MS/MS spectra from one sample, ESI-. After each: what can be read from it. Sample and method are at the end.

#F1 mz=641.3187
641.3195, 100 (precursor) / 301.2177, 27 (C20H29O2-) / 299.2021, 45 (C20H27O2-) / 221.0668, 11 (C8H13O7-) / 119.0349, 10 (C4H7O4-) /
113.0244, 10 (C5H5O3-) / 101.0244, 15 (C4H5O3-) / 89.0245, 23 (C3H5O3-) / 71.0138, 16 (C3H3O2-) / 59.0139, 17 (C2H3O2-)
-> Ion C32H49O13-, likely [M-H]- of C32H50O13; structure open. Confidence 0.97. Collision energy 27.5.
Ranked candidates for C32H50O13 [M-H]-: Steviolbioside, C=C1CC23CCC4C(C)(C(=O)O)CCCC4(C)C2CCC1(OC1OC(CO)C(O)C(O)C1OC1OC(CO)C(O)C(O)C1O)C3 10%; C=C1CC2C3CC4C(CCCC4(C)C(=O)O)C2C(C)CC1(OC1OC(CO)C(O)C(O)C1OC1OC(CO)C(O)C(O)C1O)C3 4%; other 86%

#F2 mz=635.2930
477.2346, 100 (C22H37O11-) / 315.1816, 11 (C16H27O6-) / 161.0456, 15 (C6H9O5-) / 113.0244, 16 (C5H5O3-) / 101.0244, 33 (C4H5O3-) /
89.0244, 6 (C3H5O3-) / 85.0294, 11 (C4H5O2-) / 73.0294, 10 (C3H5O2-) / 71.0138, 25 (C3H3O2-) / 59.0138, 14 (C2H3O2-)
-> Ion formula C29H47O15-; adduct and structure open. Confidence 0.94. Collision energy 27.5.

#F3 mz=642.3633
642.3632, 43 (precursor) / 480.3095, 8 (C23H47NO7P-) / 283.2644, 100 (C18H35O2-) / 196.0379, 12 (C5H11NO5P-) / 152.9958, 9 (C3H6O5P-) /
78.9590, 5 (O3P-)
-> Ion C29H57NO12P-, likely [M-H]- of C29H58NO12P; structure open. Confidence 0.97. Collision energy 27.5.
Ranked candidates for C29H58NO12P [M-H]-: CCCCCCCCCCCCCCCCCC(=O)OCC(O)COP(=O)(O)OCCNCC1(O)OCC(O)C(O)C1O 35%; CCCCCCCCCCCCCCCCCC(=O)OC(CO)COP(=O)(O)OCCNCC1(O)OCC(O)C(O)C1O 15%; CCCCCCCCCCCCCCCCCC(=O)OC(COC1OC(CO)C(O)C(O)C1O)COP(=O)(O)OCCN (in silico) 3%; other 47%

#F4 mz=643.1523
451.1255, 19 (C21H23O11-) / 233.0823, 5 (C13H13O4-) / 191.0557, 9 (C7H11O6-) / 191.0199, 100 (C6H7O7-) / 179.0349, 8 (C9H7O4-) /
135.0448, 7 (C8H7O2-) / 129.0194, 9 (C5H5O4-) / 111.0087, 99 (C5H3O3-) / 87.0087, 24 (C3H3O3-) / 85.0294, 18 (C4H5O2-)
-> Tentative composition C27H31O18-. Confidence 0.70. Collision energy 27.5.

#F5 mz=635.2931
477.2344, 100 (C22H37O11-) / 161.0458, 8 (C6H9O5-) / 113.0244, 14 (C5H5O3-) / 101.0244, 30 (C4H5O3-) / 99.0088, 4 (C4H3O3-) /
89.0243, 12 (C3H5O3-) / 85.0294, 12 (C4H5O2-) / 73.0295, 10 (C3H5O2-) / 71.0137, 31 (C3H3O2-) / 59.0138, 16 (C2H3O2-)
-> Ion formula C29H47O15-; adduct and structure open. Confidence 0.94. Collision energy 27.5.

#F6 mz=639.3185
639.3181, 62 (precursor) / 163.0403, 10 (C9H7O3-) / 145.0295, 100 (C9H5O2-) / 119.0502, 6 (C8H7O-) / 117.0346, 7 (C8H5O-)
-> Ion C36H47O10-, likely [M-H]- of C36H48O10; structure open. Confidence 0.93. Collision energy 27.5.

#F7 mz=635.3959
635.3961, 100 (precursor) / 179.0352, 1 (C9H7O4-) / 161.0245, 15 (C9H5O3-) / 137.0244, 2 (C7H5O3-) / 133.0296, 1 (C8H5O2-)
-> Ion C39H55O7-, likely [M-H]- of C39H56O7; structure open. Confidence 0.95. Collision energy 27.5.
Ranked candidates for C39H56O7 [M-H]-: CC1(C)CC2C3CCC4C5(C)CCC(OC(=O)C=Cc6ccc(O)c(O)c6)C(C)(C)C5CCC4(C)C3(C)CCC2(C(=O)O)CC1O 13%; other 87%

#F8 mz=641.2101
641.2090, 100 (precursor) / 179.0713, 24 (C10H11O3-) / 177.0405, 18 (C6H9O6-) / 164.0480, 30 (C9H8O3-•) / 129.0195, 14 (C5H5O4-) /
99.0088, 18 (C4H3O3-) / 85.0296, 7 (C4H5O2-) / 75.0087, 26 (C2H3O3-) / 71.0138, 21 (C3H3O2-) / 59.0139, 8 (C2H3O2-)
-> Ion formula C29H37O16-; adduct and structure open. Confidence 0.94. Collision energy 27.5.

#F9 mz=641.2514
641.2504, 65 (precursor) / 623.2386, 29 (C36H35N2O8-) / 489.2017, 24 (C28H29N2O6-) / 328.1197, 25 (C18H18NO5-) / 312.1247, 38 (C18H18NO4-) /
311.1416, 20 (C18H19N2O3-) / 165.0556, 19 (C9H9O3-) / 151.0401, 100 (C8H7O3-) / 150.0318, 21 (C8H6O3-•) / 136.0166, 67 (C7H4O3-•)
-> Ion formula C36H37N2O9-; adduct and structure open. Confidence 1.00. Collision energy 27.5.

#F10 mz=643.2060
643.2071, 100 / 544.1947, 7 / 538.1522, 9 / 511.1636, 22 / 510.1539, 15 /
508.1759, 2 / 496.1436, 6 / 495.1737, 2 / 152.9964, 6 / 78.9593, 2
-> Unassigned. Collision energy 27.5.

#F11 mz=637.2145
637.2142, 100 (precursor) / 619.2011, 20 (C30H35O14-) / 359.1513, 19 (C20H23O6-) / 223.0613, 32 (C11H11O5-) / 205.0507, 81 (C11H9O4-) /
190.0271, 66 (C10H6O4-•) / 164.0482, 27 (C9H8O3-•) / 89.0244, 18 (C3H5O3-) / 71.0138, 22 (C3H3O2-) / 59.0137, 30 (C2H3O2-)
-> Ion C30H37O15-, likely [M-H]- of C30H38O15; structure open. Confidence 0.98. Collision energy 27.5.
Ranked candidates for C30H38O15 [M-H]-: COc1cc(C=CC(=O)OCC2(O)COC(OCC3OC(OCCc4ccc(O)cc4)C(O)C(O)C3O)C2O)cc(OC)c1O (in silico) 13%; COc1cc(C=CC(=O)OCC2(O)COC(OC3C(OCCc4ccc(O)cc4)OC(CO)C(O)C3O)C2O)cc(OC)c1O (in silico) 3%; other 84%

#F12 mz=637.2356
373.1143, 66 (C16H21O10-) / 211.0614, 100 (C10H11O5-) / 193.0507, 20 (C10H9O4-) / 165.0555, 8 (C9H9O3-) / 72.9931, 6 (C2HO3-)
-> The ion is best explained as C27H41O17-. Collision energy 27.5.

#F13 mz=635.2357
407.1368, 8 (C20H23O9-) / 405.1195, 20 (C20H21O9-) / 387.1097, 5 (C20H19O8-) / 375.1086, 13 (C19H19O8-) / 347.0768, 5 (C17H15O8-) /
197.0821, 72 (C10H13O4-) / 196.0741, 6 / 182.0586, 100 (C9H10O4-•) / 181.0506, 16 (C9H9O4-) / 137.0243, 7 (C7H5O3-)
-> Ion C31H39O14-, likely [M-H]- of C31H40O14; structure open. Confidence 0.91. Collision energy 27.5.

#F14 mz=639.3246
579.3030, 100 (C27H47O13-) / 417.1565, 11 / 181.0506, 7 (C9H9O4-) / 119.0349, 10 (C4H7O4-) / 113.0244, 18 (C5H5O3-) /
101.0244, 27 (C4H5O3-) / 89.0244, 24 (C3H5O3-) / 85.0296, 10 (C4H5O2-) / 71.0138, 24 (C3H3O2-) / 59.0138, 30 (C2H3O2-)
-> Ion formula C29H51O15-; adduct and structure open. Confidence 0.93. Collision energy 27.5.

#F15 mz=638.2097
133.0142, 100 (C4H5O5-) / 115.0036, 39 (C4H3O4-) / 71.0138, 9 (C3H3O2-)
-> C29H36NO15- fits the precursor and fragments; [M-H]- of C29H37NO15. Structure not assigned. Collision energy 27.5.

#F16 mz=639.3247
579.3027, 100 (C27H47O13-) / 119.0348, 7 (C4H7O4-) / 116.9285, 21 / 113.0246, 20 (C5H5O3-) / 101.0245, 24 (C4H5O3-) /
89.0246, 18 (C3H5O3-) / 85.0294, 8 (C4H5O2-) / 73.0295, 9 (C3H5O2-) / 71.0138, 29 (C3H3O2-) / 59.0139, 31 (C2H3O2-)
-> Ion formula C29H51O15-; adduct and structure open. Confidence 0.93. Collision energy 27.5.

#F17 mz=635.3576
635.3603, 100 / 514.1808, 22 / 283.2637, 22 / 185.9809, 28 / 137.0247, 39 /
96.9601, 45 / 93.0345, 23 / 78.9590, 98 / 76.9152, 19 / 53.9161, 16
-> No confident match or formula. Collision energy 27.5.

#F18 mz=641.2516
641.2515, 59 (precursor) / 623.2393, 12 (C36H35N2O8-) / 489.2038, 28 (C28H29N2O6-) / 460.1765, 13 (C27H26NO6-) / 312.1241, 29 (C18H18NO4-) /
311.1443, 12 (C23H19O-) / 178.0518, 11 (C9H8NO3-) / 151.0400, 100 (C8H7O3-) / 150.0322, 11 (C8H6O3-•) / 136.0166, 70 (C7H4O3-•)
-> Ion formula C36H37N2O9-; adduct and structure open. Confidence 1.00. Collision energy 27.5.

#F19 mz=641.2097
641.2094, 100 (precursor) / 463.1628, 9 (C23H27O10-) / 179.0716, 17 (C10H11O3-) / 177.0409, 16 (C6H9O6-) / 164.0479, 24 (C9H8O3-•) /
129.0193, 12 (C5H5O4-) / 99.0087, 21 (C4H3O3-) / 75.0087, 25 (C2H3O3-) / 71.0138, 16 (C3H3O2-) / 59.0139, 11 (C2H3O2-)
-> Ion formula C29H37O16-; adduct and structure open. Confidence 0.94. Collision energy 27.5.

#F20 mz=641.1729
641.1705, 20 (precursor) / 261.0768, 16 (C14H13O5-) / 217.0868, 21 (C13H13O3-) / 199.0249, 60 (C8H7O6-) / 163.0400, 31 (C9H7O3-) /
155.0350, 62 (C7H7O4-) / 127.0400, 100 (C6H7O3-) / 119.0499, 12 (C8H7O-) / 111.0451, 41 (C6H7O2-) / 59.0137, 8 (C2H3O2-)
-> Ion C28H33O17-, likely [M-H]- of C28H34O17; structure open. Confidence 0.88. Collision energy 27.5.

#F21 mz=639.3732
639.3729, 100 (precursor) / 595.3438, 18 / 577.3306, 8 / 424.2562, 46 / 410.2407, 8 /
240.1355, 28 (C11H18N3O3-) / 222.1247, 17 (C11H16N3O2-) / 200.1404, 20 (C9H18N3O2-) / 184.0730, 8 (C7H10N3O3-) / 165.1028, 7 (C9H13N2O-)
-> Ion C30H51N6O9-, likely [M-H]- of C30H52N6O9; structure open. Confidence 0.91. Collision energy 27.5.

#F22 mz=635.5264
279.2332, 100 (C18H31O2-)
-> Ion formula C39H71O6-; adduct and structure open. Confidence 0.90. Collision energy 27.5.

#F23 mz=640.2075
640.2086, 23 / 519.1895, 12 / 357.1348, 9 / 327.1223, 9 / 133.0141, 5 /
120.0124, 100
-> No annotation. Collision energy 27.5.

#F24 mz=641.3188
641.3193, 100 (precursor) / 299.2019, 41 (C20H27O2-) / 221.0667, 8 (C8H13O7-) / 161.0459, 10 (C6H9O5-) / 113.0243, 8 (C5H5O3-) /
101.0244, 25 (C4H5O3-) / 89.0245, 15 (C3H5O3-) / 73.0294, 7 (C3H5O2-) / 71.0138, 12 (C3H3O2-) / 59.0138, 11 (C2H3O2-)
-> Ion C32H49O13-, likely [M-H]- of C32H50O13; structure open. Confidence 0.98. Collision energy 27.5.
Ranked candidates for C32H50O13 [M-H]-: Steviolbioside, C=C1CC23CCC4C(C)(C(=O)O)CCCC4(C)C2CCC1(OC1OC(CO)C(O)C(O)C1OC1OC(CO)C(O)C(O)C1O)C3 10%; C=C1CC2C3CC4C(CCCC4(C)C(=O)O)C2C(C)CC1(OC1OC(CO)C(O)C(O)C1OC1OC(CO)C(O)C(O)C1O)C3 4%; other 86%

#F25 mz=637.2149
637.2148, 52 (precursor) / 223.0613, 100 (C11H11O5-) / 208.0383, 9 / 205.0506, 21 (C11H9O4-) / 190.0271, 15 (C10H6O4-•) /
179.0713, 8 (C10H11O3-) / 164.0480, 90 (C9H8O3-•) / 149.0244, 35 (C8H5O3-) / 89.0244, 6 (C3H5O3-) / 59.0138, 6 (C2H3O2-)
-> Ion C30H37O15-, likely [M-H]- of C30H38O15; structure open. Class: Cinnamic acids and derivatives. Confidence 0.99. Collision energy 27.5.
Ranked candidates for C30H38O15 [M-H]-: COc1cc(C=CC(=O)OCC2(O)COC(OC3C(OCCc4ccc(O)cc4)OC(CO)C(O)C3O)C2O)cc(OC)c1O (in silico) 15%; COc1cc(C=CC(=O)OCC2(O)COC(OCC3OC(OCCc4ccc(O)cc4)C(O)C(O)C3O)C2O)cc(OC)c1O (in silico) 6%; other 79%

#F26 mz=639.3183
639.3189, 59 (precursor) / 607.2227, 4 / 163.0397, 8 (C9H7O3-) / 145.0296, 100 (C9H5O2-) / 119.0499, 4 (C8H7O-) /
117.0348, 7 (C8H5O-)
-> Ion C36H47O10-, likely [M-H]- of C36H48O10; structure open. Confidence 0.93. Collision energy 27.5.

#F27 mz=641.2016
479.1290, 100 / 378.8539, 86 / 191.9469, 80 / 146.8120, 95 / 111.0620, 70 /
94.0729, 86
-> No annotation. Collision energy 27.5.

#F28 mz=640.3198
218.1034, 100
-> Unknown. Collision energy 27.5.

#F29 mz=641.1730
641.1725, 100 (precursor) / 479.1189, 41 (C22H23O12-) / 281.0666, 32 (C13H13O7-) / 211.0611, 35 (C10H11O5-) / 197.0456, 93 (C9H9O5-) /
193.0508, 16 (C10H9O4-) / 179.0350, 66 (C9H7O4-) / 137.0244, 24 (C7H5O3-) / 135.0451, 20 (C8H7O2-) / 72.9930, 56 (C2HO3-)
-> Ion C28H33O17-, likely [M-H]- of C28H34O17; structure open. Confidence 0.97. Collision energy 27.5.

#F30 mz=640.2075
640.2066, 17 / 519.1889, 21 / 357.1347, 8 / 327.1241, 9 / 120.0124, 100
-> No annotation. Collision energy 27.5.

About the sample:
Source given for the study: Coptis chinensis
Mass spectrometer: Q Exactive
Dataset: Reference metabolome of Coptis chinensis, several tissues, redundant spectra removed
